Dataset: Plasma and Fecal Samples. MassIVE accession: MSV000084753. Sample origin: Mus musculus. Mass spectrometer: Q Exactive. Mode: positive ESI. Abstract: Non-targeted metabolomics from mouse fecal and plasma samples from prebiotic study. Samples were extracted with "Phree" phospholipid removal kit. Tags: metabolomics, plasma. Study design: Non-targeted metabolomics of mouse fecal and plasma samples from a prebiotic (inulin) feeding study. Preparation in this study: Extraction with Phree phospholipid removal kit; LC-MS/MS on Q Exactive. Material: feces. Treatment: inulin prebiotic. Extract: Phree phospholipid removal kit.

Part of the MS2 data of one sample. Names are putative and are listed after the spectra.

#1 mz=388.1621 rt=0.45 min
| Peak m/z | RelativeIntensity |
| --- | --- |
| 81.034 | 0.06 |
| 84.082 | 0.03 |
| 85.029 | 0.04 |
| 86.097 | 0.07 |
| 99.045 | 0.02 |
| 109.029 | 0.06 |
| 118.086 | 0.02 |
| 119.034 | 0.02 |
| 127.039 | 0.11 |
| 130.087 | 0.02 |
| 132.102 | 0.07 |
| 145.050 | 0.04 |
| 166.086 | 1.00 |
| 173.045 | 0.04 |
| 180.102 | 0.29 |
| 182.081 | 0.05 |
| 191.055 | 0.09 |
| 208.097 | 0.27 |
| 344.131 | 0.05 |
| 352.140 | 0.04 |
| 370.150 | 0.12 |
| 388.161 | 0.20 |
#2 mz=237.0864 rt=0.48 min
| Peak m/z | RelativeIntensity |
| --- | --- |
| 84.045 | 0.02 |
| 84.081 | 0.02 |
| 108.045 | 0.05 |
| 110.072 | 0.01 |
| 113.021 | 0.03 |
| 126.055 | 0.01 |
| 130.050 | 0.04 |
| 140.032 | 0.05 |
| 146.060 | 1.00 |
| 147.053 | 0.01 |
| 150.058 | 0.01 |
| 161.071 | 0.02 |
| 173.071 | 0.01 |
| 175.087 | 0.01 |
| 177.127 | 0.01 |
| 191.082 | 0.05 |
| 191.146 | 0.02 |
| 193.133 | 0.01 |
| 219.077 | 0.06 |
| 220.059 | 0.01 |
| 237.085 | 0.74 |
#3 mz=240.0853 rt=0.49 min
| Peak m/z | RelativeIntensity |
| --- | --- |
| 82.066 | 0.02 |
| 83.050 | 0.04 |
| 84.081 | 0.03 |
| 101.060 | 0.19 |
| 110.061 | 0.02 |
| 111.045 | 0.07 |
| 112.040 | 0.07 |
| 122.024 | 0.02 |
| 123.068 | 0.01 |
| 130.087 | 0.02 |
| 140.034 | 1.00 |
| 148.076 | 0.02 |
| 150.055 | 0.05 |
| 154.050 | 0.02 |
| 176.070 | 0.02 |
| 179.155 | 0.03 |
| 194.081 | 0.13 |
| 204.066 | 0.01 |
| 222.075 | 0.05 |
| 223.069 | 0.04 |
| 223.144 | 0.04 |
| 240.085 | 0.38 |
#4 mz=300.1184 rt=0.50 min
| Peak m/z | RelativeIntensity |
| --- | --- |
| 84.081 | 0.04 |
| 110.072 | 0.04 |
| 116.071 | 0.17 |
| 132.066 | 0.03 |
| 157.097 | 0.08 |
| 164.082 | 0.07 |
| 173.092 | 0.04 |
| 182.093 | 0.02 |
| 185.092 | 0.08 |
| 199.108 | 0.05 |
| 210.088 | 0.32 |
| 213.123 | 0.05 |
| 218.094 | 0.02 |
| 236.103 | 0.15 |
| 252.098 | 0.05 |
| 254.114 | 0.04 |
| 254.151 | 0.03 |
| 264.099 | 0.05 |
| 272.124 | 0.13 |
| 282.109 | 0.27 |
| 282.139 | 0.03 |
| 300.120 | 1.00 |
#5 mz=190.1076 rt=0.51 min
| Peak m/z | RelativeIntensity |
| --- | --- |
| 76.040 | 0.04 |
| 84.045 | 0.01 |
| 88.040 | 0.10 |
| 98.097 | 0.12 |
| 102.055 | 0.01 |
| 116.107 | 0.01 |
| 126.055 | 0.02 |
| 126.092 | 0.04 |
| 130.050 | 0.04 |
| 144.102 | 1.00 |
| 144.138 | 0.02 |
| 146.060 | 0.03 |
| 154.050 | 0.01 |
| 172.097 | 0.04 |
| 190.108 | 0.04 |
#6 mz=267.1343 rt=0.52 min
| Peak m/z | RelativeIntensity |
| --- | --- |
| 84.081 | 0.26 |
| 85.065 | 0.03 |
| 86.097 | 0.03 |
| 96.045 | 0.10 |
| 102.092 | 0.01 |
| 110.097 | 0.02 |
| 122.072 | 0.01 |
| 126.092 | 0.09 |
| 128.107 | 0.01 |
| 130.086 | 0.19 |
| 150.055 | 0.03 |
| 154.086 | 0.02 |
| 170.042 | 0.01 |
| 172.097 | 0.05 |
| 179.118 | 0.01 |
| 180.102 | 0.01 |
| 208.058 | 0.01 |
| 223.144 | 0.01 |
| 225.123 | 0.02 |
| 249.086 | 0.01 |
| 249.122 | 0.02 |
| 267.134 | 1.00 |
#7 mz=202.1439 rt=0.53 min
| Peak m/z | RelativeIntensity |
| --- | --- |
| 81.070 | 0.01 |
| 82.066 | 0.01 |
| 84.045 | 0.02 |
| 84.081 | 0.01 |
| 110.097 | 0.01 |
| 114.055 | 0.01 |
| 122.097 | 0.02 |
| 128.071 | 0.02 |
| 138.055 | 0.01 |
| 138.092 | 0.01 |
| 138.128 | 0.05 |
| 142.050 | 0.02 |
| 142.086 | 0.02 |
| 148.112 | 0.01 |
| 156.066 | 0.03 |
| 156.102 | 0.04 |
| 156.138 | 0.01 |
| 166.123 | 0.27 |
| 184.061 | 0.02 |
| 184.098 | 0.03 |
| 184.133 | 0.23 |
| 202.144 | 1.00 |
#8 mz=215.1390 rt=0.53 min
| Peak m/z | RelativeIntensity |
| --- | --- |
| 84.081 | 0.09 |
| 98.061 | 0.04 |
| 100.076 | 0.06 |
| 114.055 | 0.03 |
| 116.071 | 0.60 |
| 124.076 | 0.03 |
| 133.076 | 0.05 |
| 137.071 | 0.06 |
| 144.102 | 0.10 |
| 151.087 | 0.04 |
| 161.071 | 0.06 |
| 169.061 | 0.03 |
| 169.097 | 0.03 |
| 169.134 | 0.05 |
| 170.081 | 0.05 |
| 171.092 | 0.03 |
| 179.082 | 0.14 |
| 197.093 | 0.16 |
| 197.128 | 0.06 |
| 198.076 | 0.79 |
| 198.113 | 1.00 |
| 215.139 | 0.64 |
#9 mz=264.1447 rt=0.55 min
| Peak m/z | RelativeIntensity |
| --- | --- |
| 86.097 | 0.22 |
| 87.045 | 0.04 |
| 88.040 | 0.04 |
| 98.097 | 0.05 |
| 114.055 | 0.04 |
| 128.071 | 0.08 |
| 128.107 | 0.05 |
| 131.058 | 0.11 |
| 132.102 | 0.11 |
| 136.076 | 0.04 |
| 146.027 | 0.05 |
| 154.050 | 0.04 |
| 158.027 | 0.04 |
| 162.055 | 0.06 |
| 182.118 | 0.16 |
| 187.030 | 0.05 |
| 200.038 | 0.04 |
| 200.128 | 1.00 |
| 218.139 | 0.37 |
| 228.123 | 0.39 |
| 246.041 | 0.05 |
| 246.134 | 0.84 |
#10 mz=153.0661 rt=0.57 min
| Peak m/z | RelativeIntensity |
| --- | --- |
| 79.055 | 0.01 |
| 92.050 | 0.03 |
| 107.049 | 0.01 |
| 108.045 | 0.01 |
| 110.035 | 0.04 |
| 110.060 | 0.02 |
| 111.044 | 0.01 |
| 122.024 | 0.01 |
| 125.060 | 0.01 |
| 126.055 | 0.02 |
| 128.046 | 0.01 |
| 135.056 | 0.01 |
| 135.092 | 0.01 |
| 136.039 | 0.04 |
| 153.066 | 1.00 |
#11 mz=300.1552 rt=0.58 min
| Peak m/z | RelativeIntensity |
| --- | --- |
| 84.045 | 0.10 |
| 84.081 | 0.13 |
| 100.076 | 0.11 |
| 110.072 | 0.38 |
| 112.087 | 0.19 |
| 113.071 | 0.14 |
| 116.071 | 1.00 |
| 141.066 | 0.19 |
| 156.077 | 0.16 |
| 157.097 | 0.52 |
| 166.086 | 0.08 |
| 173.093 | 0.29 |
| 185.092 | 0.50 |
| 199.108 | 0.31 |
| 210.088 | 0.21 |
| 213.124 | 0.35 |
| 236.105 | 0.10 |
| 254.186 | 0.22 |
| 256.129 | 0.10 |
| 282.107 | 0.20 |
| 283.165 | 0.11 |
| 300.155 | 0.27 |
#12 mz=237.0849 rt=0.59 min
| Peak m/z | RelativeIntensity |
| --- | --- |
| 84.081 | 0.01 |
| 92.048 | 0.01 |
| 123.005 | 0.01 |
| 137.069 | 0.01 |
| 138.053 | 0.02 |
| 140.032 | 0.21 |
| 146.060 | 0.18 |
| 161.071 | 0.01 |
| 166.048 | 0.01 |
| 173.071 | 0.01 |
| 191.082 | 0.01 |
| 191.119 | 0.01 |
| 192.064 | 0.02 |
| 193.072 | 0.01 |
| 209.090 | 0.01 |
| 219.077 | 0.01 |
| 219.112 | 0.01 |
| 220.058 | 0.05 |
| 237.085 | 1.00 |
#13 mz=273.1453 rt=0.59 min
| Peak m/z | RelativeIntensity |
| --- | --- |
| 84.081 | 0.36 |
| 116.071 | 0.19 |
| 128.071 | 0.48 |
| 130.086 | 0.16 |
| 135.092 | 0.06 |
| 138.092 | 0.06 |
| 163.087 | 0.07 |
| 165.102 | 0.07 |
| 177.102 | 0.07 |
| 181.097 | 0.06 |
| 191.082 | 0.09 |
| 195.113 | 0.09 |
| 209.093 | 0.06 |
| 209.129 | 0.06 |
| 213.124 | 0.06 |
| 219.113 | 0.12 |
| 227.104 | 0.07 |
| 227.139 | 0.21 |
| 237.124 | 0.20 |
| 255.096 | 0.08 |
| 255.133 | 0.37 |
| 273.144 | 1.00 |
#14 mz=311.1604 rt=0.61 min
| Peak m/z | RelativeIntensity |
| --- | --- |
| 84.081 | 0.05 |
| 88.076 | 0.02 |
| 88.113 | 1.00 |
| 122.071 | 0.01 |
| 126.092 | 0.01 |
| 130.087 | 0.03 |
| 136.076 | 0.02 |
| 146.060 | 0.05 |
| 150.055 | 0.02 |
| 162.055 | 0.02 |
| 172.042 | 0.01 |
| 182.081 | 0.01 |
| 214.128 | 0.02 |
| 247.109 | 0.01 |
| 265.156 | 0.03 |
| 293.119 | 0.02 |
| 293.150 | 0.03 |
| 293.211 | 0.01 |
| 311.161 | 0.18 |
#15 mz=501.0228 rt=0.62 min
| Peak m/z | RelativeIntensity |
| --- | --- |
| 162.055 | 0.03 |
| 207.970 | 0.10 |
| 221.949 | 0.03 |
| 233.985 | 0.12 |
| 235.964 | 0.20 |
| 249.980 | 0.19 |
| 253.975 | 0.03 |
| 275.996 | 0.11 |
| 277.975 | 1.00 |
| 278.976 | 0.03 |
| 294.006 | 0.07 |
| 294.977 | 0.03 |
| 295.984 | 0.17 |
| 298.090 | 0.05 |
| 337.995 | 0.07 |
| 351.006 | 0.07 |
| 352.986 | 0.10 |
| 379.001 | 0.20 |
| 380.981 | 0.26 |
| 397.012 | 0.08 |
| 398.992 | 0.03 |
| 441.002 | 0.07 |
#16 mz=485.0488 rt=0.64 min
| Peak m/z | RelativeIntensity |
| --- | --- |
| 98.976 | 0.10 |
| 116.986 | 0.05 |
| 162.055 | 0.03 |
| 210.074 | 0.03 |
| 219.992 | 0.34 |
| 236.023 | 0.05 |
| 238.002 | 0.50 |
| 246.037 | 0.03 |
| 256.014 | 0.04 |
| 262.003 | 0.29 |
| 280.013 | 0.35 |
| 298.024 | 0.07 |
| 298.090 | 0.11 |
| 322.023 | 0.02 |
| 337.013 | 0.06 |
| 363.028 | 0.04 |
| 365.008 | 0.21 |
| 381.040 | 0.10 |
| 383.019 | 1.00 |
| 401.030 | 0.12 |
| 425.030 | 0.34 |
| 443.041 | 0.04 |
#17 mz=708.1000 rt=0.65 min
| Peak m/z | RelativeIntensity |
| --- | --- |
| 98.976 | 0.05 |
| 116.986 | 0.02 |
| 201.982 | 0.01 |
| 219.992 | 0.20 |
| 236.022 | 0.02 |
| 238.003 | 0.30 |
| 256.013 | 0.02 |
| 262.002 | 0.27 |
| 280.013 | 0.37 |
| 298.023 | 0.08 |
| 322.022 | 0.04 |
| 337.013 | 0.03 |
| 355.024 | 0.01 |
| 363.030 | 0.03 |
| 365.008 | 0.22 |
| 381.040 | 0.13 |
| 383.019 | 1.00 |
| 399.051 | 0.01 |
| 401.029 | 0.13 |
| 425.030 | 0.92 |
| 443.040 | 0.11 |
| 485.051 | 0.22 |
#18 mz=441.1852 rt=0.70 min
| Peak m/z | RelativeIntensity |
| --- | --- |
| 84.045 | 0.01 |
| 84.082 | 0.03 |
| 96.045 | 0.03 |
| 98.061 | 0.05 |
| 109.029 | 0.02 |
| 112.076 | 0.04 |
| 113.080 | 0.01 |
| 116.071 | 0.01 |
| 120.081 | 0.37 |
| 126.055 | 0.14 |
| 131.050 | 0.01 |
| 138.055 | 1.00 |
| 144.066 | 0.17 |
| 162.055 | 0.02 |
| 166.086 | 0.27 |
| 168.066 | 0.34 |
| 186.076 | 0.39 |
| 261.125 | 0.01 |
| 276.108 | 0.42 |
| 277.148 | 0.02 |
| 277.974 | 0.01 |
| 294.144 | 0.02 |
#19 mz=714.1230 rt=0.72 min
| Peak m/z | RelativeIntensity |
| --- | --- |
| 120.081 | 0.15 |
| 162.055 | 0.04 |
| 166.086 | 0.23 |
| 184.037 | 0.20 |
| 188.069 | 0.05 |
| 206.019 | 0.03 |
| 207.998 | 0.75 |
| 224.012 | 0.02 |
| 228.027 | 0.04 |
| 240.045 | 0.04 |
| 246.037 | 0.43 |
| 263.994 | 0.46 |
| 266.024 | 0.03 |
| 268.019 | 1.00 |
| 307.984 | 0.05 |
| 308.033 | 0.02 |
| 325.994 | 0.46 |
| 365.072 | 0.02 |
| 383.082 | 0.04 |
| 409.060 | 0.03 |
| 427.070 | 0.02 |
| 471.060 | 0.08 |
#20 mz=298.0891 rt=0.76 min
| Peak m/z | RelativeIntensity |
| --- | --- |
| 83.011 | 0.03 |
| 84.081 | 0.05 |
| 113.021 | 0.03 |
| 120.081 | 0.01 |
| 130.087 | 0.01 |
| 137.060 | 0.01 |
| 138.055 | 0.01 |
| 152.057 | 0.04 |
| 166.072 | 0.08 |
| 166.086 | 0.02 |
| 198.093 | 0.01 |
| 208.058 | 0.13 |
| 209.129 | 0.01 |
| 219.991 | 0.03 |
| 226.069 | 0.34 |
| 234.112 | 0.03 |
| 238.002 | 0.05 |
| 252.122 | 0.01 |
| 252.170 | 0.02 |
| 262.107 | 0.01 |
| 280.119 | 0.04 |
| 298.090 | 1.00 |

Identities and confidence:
1 (388.1621): Assigned ions: 208.097 C11H14NO3+, 180.102 C10H14NO2+, 166.086 C9H12NO2+. Composition C17H26NO9+; not identified further. Estimated probability 0.97.
2 (237.0864): Unknown.
3 (240.0853): C11H14NO5+; most likely C11H13NO5 as [M+H]+. No structure assigned.
4 (300.1184): Peaks explained: 282.109 C12H16N3O5+, 272.124 C11H18N3O5+, 236.103 C11H14N3O3+, 210.088 C9H12N3O3+, 185.092 C8H13N2O3+, 116.071 C5H10NO2+. C12H18N3O6+; most likely C12H17N3O6 as [M+H]+. No structure assigned. Estimated probability 0.89.
5 (190.1076): Composition C8H16NO4+; not identified further. Estimated probability 1.00.
6 (267.1343): C13H19N2O4+; most likely C13H18N2O4 as [M+H]+. No structure assigned.
Chance of each structure for C13H18N2O4 [M+H]+: CC(=O)NC(CCCCn1ccc(=O)cc1)C(=O)O (in silico): 0.12 | CC(=O)NC(CCCC[n+]1cccc(O)c1)C(=O)[O-] (in silico): 0.03 | other: 0.85
7 (202.1439): Main product ions: 184.133 C10H18NO2+, 166.123 C10H16NO+, 148.112 C10H14N+, 138.128 C9H16N+, 84.081 C5H10N+, 81.070 C6H9+. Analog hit: a known compound | CC(O)CNCCCCCC(=O)O | [M+H]+ | delta +12.0000 | +C. 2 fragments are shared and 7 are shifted. So [M+H]+ of C10H19NO3. The formula is firmer than the structure.
8 (215.1390): C10H19N2O3+; most likely C10H18N2O3 as [M+H]+. No structure assigned.
9 (264.1447): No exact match. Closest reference: a known compound, CC(C)CC(NC(C=O)C(O)C(O)C(O)CO)C(=O)O ([M+H]+ 294.1547), shifted by -30.0106 (-CH2O). 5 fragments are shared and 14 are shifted. That gives C11H21NO6 ([M+H]+). The scaffold is a hypothesis.
10 (153.0661): Best structure, with high confidence: N1-Methyl-2-pyridone-5-carboxamide, Cn1cc(C(N)=O)ccc1=O (C7H8N2O2, [M+H]+). Class: Pyridines and derivatives. Estimated probability 0.95.
Chance of each structure for C7H8N2O2 [M+H]+: N1-Methyl-2-pyridone-5-carboxamide, Cn1cc(C(N)=O)ccc1=O: 0.95 | other: 0.05
11 (300.1552): C13H22N3O5+; most likely C13H21N3O5 as [M+H]+. No structure assigned.
Chance of each structure for C13H21N3O5 [M+H]+: Ser-Pro-Pro, NC(CO)C(=O)N1CCCC1C(=O)N1CCCC1C(=O)O: 0.35 | Pro-Ser-Pro, O=C(NC(CO)C(=O)N1CCCC1C(=O)O)C1CCCN1: 0.10 | other: 0.55
12 (237.0849): Peaks explained: 220.058 C9H11NNaO4+, 192.064 C8H11NNaO3+, 146.060 C9H8NO+, 140.032 C4H7NNaO3+. C9H14N2NaO4+; most likely C9H14N2O4 as [M+Na]+. No structure assigned. Class: Carboxylic acids and derivatives. Estimated probability 0.99.
Chance of each structure for C9H14N2O4 [M+Na]+: NC(=O)CCC(=O)N1CCCC1C(=O)O (in silico): 0.12 | other: 0.88
13 (273.1453): Best ion formula, uncertain: C12H21N2O5+.
14 (311.1604): C15H23N2O5+; most likely C15H22N2O5 as [M+H]+. No structure assigned.
Chance of each structure for C15H22N2O5 [M+H]+: NCCCCC(NC(Cc1ccc(O)cc1)C(=O)O)C(=O)O: 0.40 | NC(CCCCNC(Cc1ccc(O)cc1)C(=O)O)C(=O)O: 0.23 | other: 0.37
15 (501.0228): Unassigned.
16 (485.0488): Not annotated.
17 (708.1000): Not annotated.
18 (441.1852): C20H29N2O9+; most likely C20H28N2O9 as [M+H]+. No structure assigned.
19 (714.1230): No annotation.
20 (298.0891): C11H17NNaO7+; most likely C11H17NO7 as [M+Na]+. No structure assigned. Estimated probability 0.98.
Chance of each structure for C11H17NO7 [M+Na]+: CC(O)=NC1C2OCC(O2)C(O)C1OC(C)C(=O)O: 0.28 | CC(=O)NC1C2COC(O2)C(O)C1OC(C)C(=O)O: 0.08 | C=CC(=O)N(C(C)=O)C1C(O)OC(CO)C(O)C1O: 0.06 | other: 0.58
